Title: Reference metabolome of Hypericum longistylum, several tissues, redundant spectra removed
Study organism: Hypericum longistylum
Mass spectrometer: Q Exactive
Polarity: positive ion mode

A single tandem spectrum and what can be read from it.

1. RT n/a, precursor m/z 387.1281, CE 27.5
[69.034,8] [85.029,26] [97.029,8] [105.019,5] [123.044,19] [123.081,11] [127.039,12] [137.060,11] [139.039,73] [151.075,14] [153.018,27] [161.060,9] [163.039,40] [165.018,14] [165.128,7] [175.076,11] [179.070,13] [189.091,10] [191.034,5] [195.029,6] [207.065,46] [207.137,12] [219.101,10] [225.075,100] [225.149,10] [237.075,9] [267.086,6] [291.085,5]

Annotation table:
1 (387.1281): Likely formula C17H22O10 ([M+H]+, ion C17H23O10+).
Assigned peaks: m/z 69.034 C4H5O+; m/z 85.029 C4H5O2+; m/z 97.029 C5H5O2+; m/z 105.019 C3H5O4+; m/z 123.044 C7H7O2+; m/z 123.081 C8H11O+; m/z 127.039 C6H7O3+; m/z 137.060 C8H9O2+; m/z 139.039 C7H7O3+; m/z 151.075 C9H11O2+; m/z 153.018 C7H5O4+; m/z 161.060 C10H9O2+; m/z 163.039 C9H7O3+; m/z 165.018 C8H5O4+; m/z 165.128 C11H17O+; m/z 175.076 C11H11O2+; m/z 179.070 C10H11O3+; m/z 189.091 C12H13O2+ loss of C5H10O8; m/z 191.034 C10H7O4+ loss of C7H16O6; m/z 195.029 C9H7O5+ loss of C8H16O5; m/z 207.065 C11H11O4+ loss of C6H12O6; m/z 219.101 C13H15O3+ loss of C4H8O7; m/z 225.075 C11H13O5+ loss of C6H10O5; m/z 225.149 C13H21O3+ loss of C4H2O7; m/z 237.075 C12H13O5+ loss of C5H10O5; m/z 267.086 C13H15O6+ loss of C4H8O4
